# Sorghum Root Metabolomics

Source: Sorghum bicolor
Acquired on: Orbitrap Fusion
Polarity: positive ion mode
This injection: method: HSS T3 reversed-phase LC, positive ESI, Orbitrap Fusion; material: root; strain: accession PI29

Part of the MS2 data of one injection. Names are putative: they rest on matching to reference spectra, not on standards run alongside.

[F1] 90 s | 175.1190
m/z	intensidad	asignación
116.070	1.000	C5H10NO2+
130.097	0.966	C5H12N3O+
112.086	0.290	C5H10N3+
84.080	0.104	C5H10N+
158.092	0.100	C6H12N3O2+
97.076	0.086	C5H9N2+
98.060	0.077	C5H8NO+
88.075	0.064	C4H10NO+
115.086	0.042	C5H11N2O+
175.118	0.040	C6H15N4O2+ precursor
-> Ion formula C6H15N4O2+; adduct and structure open. Likely class: Carboxylic acids and derivatives. (p = 1.00)

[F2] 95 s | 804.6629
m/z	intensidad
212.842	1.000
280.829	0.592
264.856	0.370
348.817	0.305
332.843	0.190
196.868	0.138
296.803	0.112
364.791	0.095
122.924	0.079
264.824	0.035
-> Unknown.

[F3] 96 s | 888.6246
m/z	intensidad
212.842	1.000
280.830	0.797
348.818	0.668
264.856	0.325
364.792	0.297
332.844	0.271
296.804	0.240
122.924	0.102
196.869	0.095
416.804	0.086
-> Not annotated.

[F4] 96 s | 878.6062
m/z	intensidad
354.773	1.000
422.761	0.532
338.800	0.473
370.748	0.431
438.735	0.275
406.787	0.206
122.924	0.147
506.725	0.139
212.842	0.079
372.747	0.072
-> Unassigned.

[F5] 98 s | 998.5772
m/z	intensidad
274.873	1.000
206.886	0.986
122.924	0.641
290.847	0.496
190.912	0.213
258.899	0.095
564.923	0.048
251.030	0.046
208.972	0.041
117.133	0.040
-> Unknown.

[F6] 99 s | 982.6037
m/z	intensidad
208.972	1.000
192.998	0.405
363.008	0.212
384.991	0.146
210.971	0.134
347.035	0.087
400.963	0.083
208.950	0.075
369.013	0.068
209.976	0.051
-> No confident match or formula.

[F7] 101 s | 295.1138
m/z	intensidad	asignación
133.060	1.000	C4H9N2O3+
116.034	0.904	C4H6NO3+
87.055	0.883	C3H7N2O+
194.045	0.463	C9H8NO4+
85.028	0.374	C4H5O2+
129.065	0.267	C5H9N2O2+
88.039	0.245	C3H6NO2+
166.050	0.222	C8H8NO3+
211.071	0.210	C9H11N2O4+
122.060	0.208	C7H8NO+
-> Ion C10H19N2O8+, likely [M+H]+ of C10H18N2O8; structure open. Likely class: Carboxylic acids and derivatives. (p = 0.99).
Chance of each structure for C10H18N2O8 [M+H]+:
  NC(=O)CC(NC1OC(CO)C(O)C(O)C1O)C(=O)O (0.14)
  none of these (0.86)

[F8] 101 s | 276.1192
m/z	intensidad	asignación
130.049	1.000	C5H8NO3+
84.044	0.715	C4H6NO+
168.065	0.144	C8H10NO3+
101.070	0.067	C4H9N2O+
147.076	0.056	C5H11N2O3+
196.060	0.056	C9H10NO4+
195.076	0.048
102.054	0.047
150.055	0.023	C8H8NO2+
-> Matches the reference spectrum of gamma-Glutamylglutamine. Formula C10H17N3O6, ion [M+H]+, structure NC(=O)CCC(NC(=O)CCC(N)C(=O)O)C(=O)O. A positional isomer or stereoisomer could give the same spectrum. Class: Organic acids and derivatives > Carboxylic acids and derivatives.

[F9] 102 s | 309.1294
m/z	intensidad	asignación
130.049	1.000	C5H8NO3+
126.054	0.379	C6H8NO2+
208.060	0.277	C10H10NO4+
84.044	0.258	C4H6NO+
97.028	0.132	C5H5O2+
147.076	0.113	C5H11N2O3+
192.065	0.088	C10H10NO3+
162.054	0.085	C9H8NO2+
172.060	0.084	C7H10NO4+
85.028	0.072	C4H5O2+
-> Ion C11H21N2O8+, likely [M+H]+ of C11H20N2O8; structure open. Likely class: Carboxylic acids and derivatives. (p = 0.96).
Chance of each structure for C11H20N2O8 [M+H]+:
  NC(=O)CCC(NCC1(O)OCC(O)C(O)C1O)C(=O)O (0.12)
  NC(=O)CCC(NCC(=O)C(O)C(O)C(O)CO)C(=O)O (0.10)
  NC(=O)CCC(NC(C=O)C(O)C(O)C(O)CO)C(=O)O (in silico) (0.09)
  NC(=O)CCC(NC1OC(CO)C(O)C(O)C1O)C(=O)O (0.05)
  none of these (0.64)

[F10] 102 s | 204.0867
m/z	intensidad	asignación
114.055	1.000	C5H8NO2+
103.039	0.757	C4H7O3+
158.081	0.417	C7H12NO3+
97.028	0.401	C5H5O2+
85.028	0.291	C4H5O2+
96.044	0.213	C5H6NO+
86.060	0.192	C4H8NO+
84.044	0.146	C4H6NO+
204.086	0.127	C8H14NO5+ precursor
126.055	0.113	C6H8NO2+
-> Ion formula C8H14NO5+; adduct and structure open. (p = 1.00)

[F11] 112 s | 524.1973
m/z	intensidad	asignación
165.054	1.000	C9H9O3+
182.081	0.589	C9H12NO3+
136.075	0.509
123.044	0.097	C7H7O2+
147.044	0.078	C9H7O2+
118.086	0.061
119.049	0.056	C8H7O+
100.111	0.031
91.054	0.023
-> Precursor ion composition C21H34NO14+; no structure assigned.

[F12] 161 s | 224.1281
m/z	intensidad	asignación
93.069	1.000	C7H9+
91.054	0.309	C7H7+
121.064	0.298	C8H9O+
165.054	0.283	C9H9O3+
119.048	0.150	C8H7O+
95.049	0.136	C6H7O+
224.128	0.065	C12H18NO3+ precursor
103.054	0.059	C8H7+
123.044	0.057	C7H7O2+
105.044	0.046
-> Ion formula C12H18NO3+; adduct and structure open. (p = 1.00).
Chance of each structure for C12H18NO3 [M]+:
  tyrosine betaine, C[N+](C)(C)C(Cc1ccc(O)cc1)C(=O)O (0.10)
  C[N+](C)(C)CC(OC(=O)O)c1ccccc1 (in silico) (0.05)
  none of these (0.85)

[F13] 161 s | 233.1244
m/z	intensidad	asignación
128.070	1.000	C6H10NO2+
114.054	0.418	C5H8NO2+
174.076	0.239	C7H12NO4+
141.065	0.236	C6H9N2O2+
86.096	0.175	C5H12N+
138.065	0.154	C6H8N3O+
113.070	0.136	C5H9N2O+
201.098	0.134	C7H13N4O3+
130.097	0.134	C5H12N3O+
112.086	0.118	C5H10N3+
-> Ion C8H17N4O4+, likely [M+H]+ of C8H16N4O4; structure open. Likely class: Carboxylic acids and derivatives. (p = 0.87)

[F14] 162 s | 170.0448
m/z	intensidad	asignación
114.054	1.000	C5H8NO2+
142.049	0.140	C6H8NO3+
114.971	0.101
87.007	0.037
-> Ion formula C7H8NO4+; adduct and structure open. (p = 0.98)

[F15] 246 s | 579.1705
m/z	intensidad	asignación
255.065	1.000	C15H11O4+
271.974	0.027
218.080	0.025
-> Ion formula C27H31O14+; adduct and structure open. (p = 0.90).
Chance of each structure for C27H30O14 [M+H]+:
  O=c1c(-c2ccc(O)cc2)coc2cc(OC3OC(CO)C(OC4OC(CO)C(O)C(O)C4O)C(O)C3O)ccc12 (0.35)
  Chrysin 7-O-beta-gentiobioside, O=c1cc(-c2ccccc2)oc2cc(OC3OC(COC4OC(CO)C(O)C(O)C4O)C(O)C(O)C3O)cc(O)c12 (0.03)
  none of these (0.62)

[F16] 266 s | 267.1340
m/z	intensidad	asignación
121.064	1.000	C8H9O+
84.044	0.164	C4H6NO+
130.049	0.152	C5H8NO3+
138.091	0.026
93.069	0.023
250.108	0.021
-> Ion C13H19N2O4+, likely [M+H]+ of C13H18N2O4; structure open. Likely class: Carboxylic acids and derivatives. (p = 1.00).
Chance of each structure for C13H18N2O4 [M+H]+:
  gamma-glutamyltyramine, NC(CCC(=O)NCCc1ccc(O)cc1)C(=O)O (0.57)
  none of these (0.43)

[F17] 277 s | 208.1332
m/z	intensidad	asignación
103.054	1.000	C8H7+
107.049	0.665	C7H7O+
131.049	0.636	C9H7O+
208.133	0.155	C12H18NO2+ precursor
149.059	0.087	C9H9O2+
105.069	0.031
93.069	0.030
121.064	0.029
-> Ion formula C12H18NO2+; adduct and structure open. (p = 1.00)

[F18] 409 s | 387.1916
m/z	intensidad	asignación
162.055	1.000	C9H8NO2+
121.064	0.322	C8H9O+
222.076	0.287	C11H12NO4+
107.049	0.270	C7H7O+
136.075	0.264	C8H10NO+
208.060	0.253	C10H10NO4+
147.044	0.168	C9H7O2+
286.107	0.147	C16H16NO4+
300.122	0.127	C17H18NO4+
254.118	0.122
-> Ion C21H27N2O5+, likely [M]+ of C21H27N2O5; structure open. Likely class: Carboxylic acids and derivatives. (p = 0.96).
Chance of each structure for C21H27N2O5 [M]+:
  C[N+](C)(C)C(Cc1ccc(O)cc1)C(=O)NC(Cc1ccc(O)cc1)C(=O)O (in silico) (0.22)
  none of these (0.78)

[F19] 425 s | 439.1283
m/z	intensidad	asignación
162.021	1.000	C5H8NO3S+
179.048	0.683
132.044	0.473	C8H6NO+
144.011	0.216	C5H6NO2S+
207.058	0.126	C10H11N2OS+
116.016	0.114	C4H6NOS+
245.059	0.097
130.049	0.096	C5H8NO3+
161.070	0.093	C9H9N2O+
142.032	0.085	C6H8NOS+
-> Ion C18H23N4O7S+, likely [M+H]+ of C18H22N4O7S; structure open. Likely class: Carboxylic acids and derivatives. (p = 0.94)

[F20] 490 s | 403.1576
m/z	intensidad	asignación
359.167	1.000	C15H28NaO8+
403.157	0.484	C16H28NaO10+ precursor
317.157	0.394	C13H26NaO7+
227.053	0.175
341.157	0.126
271.042	0.079	C9H12NaO8+
385.148	0.059
100.931	0.043
151.142	0.042
-> Ion C16H28NaO10+, likely [M+Na]+ of C16H28O10; structure open. (p = 0.99)

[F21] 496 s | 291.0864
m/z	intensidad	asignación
189.054	1.000	C11H9O3+
207.065	0.147	C11H11O4+
161.059	0.084	C10H9O2+
174.031	0.068
128.104	0.044
231.080	0.041
-> Ion formula C15H15O6+; adduct and structure open. (p = 1.00)

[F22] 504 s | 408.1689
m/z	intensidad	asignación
210.094	1.000	C11H16NOS+
228.105	0.180	C11H18NO2S+
168.047	0.099	C8H10NOS+
140.052	0.081	C7H10NS+
192.084	0.066	C11H14NS+
246.116	0.063	C11H20NO3S+
85.028	0.039
210.118	0.035
154.032	0.021
-> Ion C17H30NO8S+, likely [M+H]+ of C17H29NO8S; structure open. (p = 0.92)

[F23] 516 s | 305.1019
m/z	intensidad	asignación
139.038	1.000	C7H7O3+
147.044	0.166	C9H7O2+
179.070	0.095	C10H11O3+
169.871	0.064
132.885	0.051
-> Ion C16H17O6+, likely [M+H]+ of C16H16O6; structure open. (p = 0.99).
Chance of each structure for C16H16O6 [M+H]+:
  Meciadanol, COC1Cc2c(O)cc(O)cc2OC1c1ccc(O)c(O)c1 (0.27)
  Symplocosidin, COc1cc(C2Oc3cc(O)cc(O)c3CC2O)ccc1O (0.17)
  4'-O-Methylcatechin, COc1ccc(C2Oc3cc(O)cc(O)c3CC2O)cc1O (0.12)
  COC1(c2ccc(O)c(O)c2)CCc2c(O)cc(O)cc2O1 (0.03)
  none of these (0.41)

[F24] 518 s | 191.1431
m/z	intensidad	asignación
107.085	1.000	C8H11+
121.101	0.854	C9H13+
121.065	0.718	C8H9O+
105.070	0.613	C8H9+
131.085	0.597	C10H11+
93.070	0.483	C7H9+
135.080	0.388	C9H11O+
133.101	0.387	C10H13+
149.096	0.385	C10H13O+
123.080	0.376	C8H11O+
-> Level 3: related to the [M+H-2H2O]+ ion of Dihydrojasmonic Acid, CCCCCC1C(=O)CCC1CC(=O)O, with +CH2 (+14.0157 Da). Ion formula C13H19O+. Likely change: one more CH2 (methylated form or homolog). Treat the relationship as a lead only.

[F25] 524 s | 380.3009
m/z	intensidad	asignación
344.279	1.000	C19H38NO4+
326.269	0.549	C19H36NO3+
362.290	0.395	C19H40NO5+
380.301	0.257	C19H42NO6+ precursor
104.070	0.183	C4H10NO2+
308.258	0.125	C19H34NO2+
290.247	0.080	C19H32NO+
86.059	0.055	C4H8NO+
95.085	0.052	C7H11+
326.312	0.030
-> Ion C19H42NO6+, likely [M+H]+ of C19H41NO6; structure open. (p = 0.86)

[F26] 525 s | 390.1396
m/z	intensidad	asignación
105.033	1.000	C7H5O+
179.070	0.522	C10H11O3+
141.018	0.101	C6H5O4+
197.081	0.042	C10H13O4+
123.044	0.040	C7H7O2+
88.075	0.025
191.039	0.023
261.228	0.023
140.127	0.022
-> Ion C16H24NO10+, likely [M+NH4]+ of C16H20O10; structure open. Likely class: Organooxygen compounds. (p = 0.98).
Chance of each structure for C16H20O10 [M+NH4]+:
  O=C(OCC(O)COC1OC(C(=O)O)C(O)C(O)C1O)c1ccccc1 (0.30)
  O=C(OCC(CO)OC1OC(C(=O)O)C(O)C(O)C1O)c1ccccc1 (in silico) (0.09)
  none of these (0.61)

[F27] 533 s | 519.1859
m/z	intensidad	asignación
161.060	1.000	C10H9O2+
151.039	0.333	C8H7O3+
133.064	0.209	C9H9O+
131.049	0.134	C9H7O+
187.076	0.132	C12H11O2+
195.066	0.124
165.055	0.104	C9H9O3+
105.069	0.097	C8H9+
163.075	0.051	C10H11O2+
215.070	0.047	C13H11O3+
-> Ion formula C26H31O11+; adduct and structure open. (p = 0.98)

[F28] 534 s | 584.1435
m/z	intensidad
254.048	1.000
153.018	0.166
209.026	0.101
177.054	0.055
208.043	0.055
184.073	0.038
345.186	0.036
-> No annotation.

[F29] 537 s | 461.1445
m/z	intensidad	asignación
299.091	1.000	C17H15O5+
284.068	0.062
299.129	0.048
397.030	0.029
173.846	0.023
80.886	0.021
-> Ion formula C23H25O10+; adduct and structure open. (p = 0.99)

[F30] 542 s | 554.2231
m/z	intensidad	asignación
233.081	1.000	C13H13O4+
189.091	0.204	C12H13O2+
215.070	0.081	C13H11O3+
209.080	0.069	C11H13O4+
223.059	0.067	C11H11O5+
187.075	0.064	C12H11O2+
177.054	0.057	C10H9O3+
181.085	0.038
288.211	0.032
169.067	0.031
-> Ion C26H36NO12+, likely [M+NH4]+ of C26H32O12; structure open. Likely class: Lignan glycosides. (p = 0.97)
